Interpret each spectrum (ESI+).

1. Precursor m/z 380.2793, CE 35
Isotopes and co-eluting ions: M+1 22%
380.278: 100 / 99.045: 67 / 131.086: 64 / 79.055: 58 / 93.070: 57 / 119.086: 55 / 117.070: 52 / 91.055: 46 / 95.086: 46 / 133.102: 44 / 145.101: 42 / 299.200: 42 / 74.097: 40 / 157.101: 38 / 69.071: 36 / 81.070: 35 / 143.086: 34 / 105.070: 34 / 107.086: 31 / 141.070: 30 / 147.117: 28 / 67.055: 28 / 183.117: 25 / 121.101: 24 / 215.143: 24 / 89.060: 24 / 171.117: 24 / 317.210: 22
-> The ion is C22H38NO4+. Retention time: 1.5 min.
Peaks: m/z 67.055 C5H7+ | m/z 69.071 C5H9+ | m/z 79.055 C6H7+ | m/z 81.070 C6H9+ | m/z 91.055 C7H7+ | m/z 93.070 C7H9+ | m/z 95.086 C7H11+ | m/z 99.045 C5H7O2+ | m/z 105.070 C8H9+ | m/z 107.086 C8H11+ | m/z 117.070 C9H9+ | m/z 119.086 C9H11+ | m/z 121.101 C9H13+ | m/z 131.086 C10H11+ | m/z 133.102 C10H13+ | m/z 141.070 C11H9+ | m/z 143.086 C11H11+ | m/z 145.101 C11H13+ | m/z 147.117 C11H15+ | m/z 157.101 C12H13+ | m/z 171.117 C13H15+ | m/z 183.117 C14H15+ | m/z 380.278 precursor

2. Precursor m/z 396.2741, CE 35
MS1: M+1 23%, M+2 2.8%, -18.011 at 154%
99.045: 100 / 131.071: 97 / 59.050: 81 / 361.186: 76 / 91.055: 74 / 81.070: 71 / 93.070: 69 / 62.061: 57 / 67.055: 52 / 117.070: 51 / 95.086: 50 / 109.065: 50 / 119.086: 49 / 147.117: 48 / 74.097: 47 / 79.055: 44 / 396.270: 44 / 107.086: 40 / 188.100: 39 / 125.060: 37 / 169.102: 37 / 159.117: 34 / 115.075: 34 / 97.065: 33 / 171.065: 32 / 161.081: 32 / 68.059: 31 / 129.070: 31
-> The ion is C22H38NO5+. Retention time: 1.5 min.
Peaks: m/z 59.050 C3H7O+ | m/z 62.061 C2H8NO+ | m/z 67.055 C5H7+ | m/z 74.097 C4H12N+ | m/z 79.055 C6H7+ | m/z 81.070 C6H9+ | m/z 91.055 C7H7+ | m/z 93.070 C7H9+ | m/z 95.086 C7H11+ | m/z 97.065 C6H9O+ | m/z 99.045 C5H7O2+ | m/z 107.086 C8H11+ | m/z 109.065 C7H9O+ | m/z 115.075 C6H11O2+ | m/z 117.070 C9H9+ | m/z 119.086 C9H11+ | m/z 125.060 C7H9O2+ | m/z 129.070 C10H9+ | m/z 131.071 C6H11O3+ | m/z 147.117 C11H15+ | m/z 159.117 C12H15+ | m/z 161.081 C7H13O4+ | m/z 169.102 C13H13+ | m/z 171.065 C8H11O4+

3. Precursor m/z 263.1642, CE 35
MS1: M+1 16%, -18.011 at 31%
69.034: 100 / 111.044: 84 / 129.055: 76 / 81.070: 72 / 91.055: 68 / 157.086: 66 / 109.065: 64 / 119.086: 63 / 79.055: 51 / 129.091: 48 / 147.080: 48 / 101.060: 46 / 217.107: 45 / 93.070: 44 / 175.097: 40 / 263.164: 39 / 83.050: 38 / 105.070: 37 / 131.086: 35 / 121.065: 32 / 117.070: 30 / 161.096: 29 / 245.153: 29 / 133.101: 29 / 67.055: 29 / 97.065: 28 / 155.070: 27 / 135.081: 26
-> The ion is C16H23O3+. Retention time: 1.4 min.
Peaks: m/z 67.055 C5H7+ | m/z 69.034 C4H5O+ | m/z 79.055 C6H7+ | m/z 81.070 C6H9+ | m/z 83.050 C5H7O+ | m/z 91.055 C7H7+ | m/z 93.070 C7H9+ | m/z 97.065 C6H9O+ | m/z 101.060 C5H9O2+ | m/z 105.070 C8H9+ | m/z 109.065 C7H9O+ | m/z 111.044 C6H7O2+ | m/z 117.070 C9H9+ | m/z 119.086 C9H11+ | m/z 121.065 C8H9O+ | m/z 129.055 C6H9O3+ | m/z 129.091 C7H13O2+ | m/z 131.086 C10H11+ | m/z 133.101 C10H13+ | m/z 135.081 C9H11O+ | m/z 147.080 C10H11O+ | m/z 155.070 C8H11O3+ | m/z 157.086 C8H13O3+ | m/z 161.096 C11H13O+ | m/z 245.153 C16H21O2+ | m/z 263.164 precursor

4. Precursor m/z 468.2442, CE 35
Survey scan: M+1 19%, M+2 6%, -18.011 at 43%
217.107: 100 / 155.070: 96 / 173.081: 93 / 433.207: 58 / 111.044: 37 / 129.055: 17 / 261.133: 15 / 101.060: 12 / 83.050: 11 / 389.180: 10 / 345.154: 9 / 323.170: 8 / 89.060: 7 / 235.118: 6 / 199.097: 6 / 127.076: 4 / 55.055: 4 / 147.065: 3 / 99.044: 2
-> Likely formula C20H34O11 ([M+NH4]+, ion C20H38NO11+). Likely class: Carboxylic acids and derivatives. Retention time: 1.4 min.
Ranked candidates for C20H34O11 [M+NH4]+: 0.07 O=C(O)CCCCC(=O)OCCOCCOCCOCCOC(=O)CCCCC(=O)O | 0.05 O=C(CCCCC(=O)OCCOCCOC(=O)CCCCC(=O)OCCO)OCCO (in silico) | 0.88 not listed
Peaks: m/z 83.050 C5H7O+ | m/z 89.060 C4H9O2+ | m/z 101.060 C5H9O2+ | m/z 111.044 C6H7O2+ | m/z 127.076 C7H11O2+ | m/z 129.055 C6H9O3+ | m/z 155.070 C8H11O3+ | m/z 173.081 C8H13O4+ | m/z 199.097 C10H15O4+ | m/z 217.107 C10H17O5+ | m/z 235.118 C10H19O6+ | m/z 261.133 C12H21O6+ | m/z 323.170 C14H27O8+

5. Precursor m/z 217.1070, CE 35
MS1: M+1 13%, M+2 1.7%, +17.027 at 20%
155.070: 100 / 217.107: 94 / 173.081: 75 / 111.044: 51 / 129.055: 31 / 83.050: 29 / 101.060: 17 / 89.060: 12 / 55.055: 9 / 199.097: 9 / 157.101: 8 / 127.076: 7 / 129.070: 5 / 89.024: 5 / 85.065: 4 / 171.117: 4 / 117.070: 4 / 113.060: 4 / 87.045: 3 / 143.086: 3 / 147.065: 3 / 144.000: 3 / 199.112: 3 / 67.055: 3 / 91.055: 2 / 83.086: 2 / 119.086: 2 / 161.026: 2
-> The ion is C10H17O5+. May be an in-source fragment of scan 4. Retention time: 1.5 min.
Peaks: m/z 55.055 C4H7+ | m/z 83.050 C5H7O+ | m/z 85.065 C5H9O+ | m/z 89.024 C3H5O3+ | m/z 89.060 C4H9O2+ | m/z 101.060 C5H9O2+ | m/z 111.044 C6H7O2+ | m/z 127.076 C7H11O2+ | m/z 129.055 C6H9O3+ | m/z 155.070 C8H11O3+ | m/z 173.081 C8H13O4+ | m/z 199.097 C10H15O4+ | m/z 217.107 precursor

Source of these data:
Mass spectrometer: Q Exactive
This injection: method: HILIC positive mode DDA; dose: 90 nM; treatment: 13C7,15N-labelled homarine; setting: Puget Sound seawater, 8 m depth, summer; material: marine particulate matter on filter; time: 48 hours; latitude and longitude as deposited: 48.15 N, 123.01 W
Project: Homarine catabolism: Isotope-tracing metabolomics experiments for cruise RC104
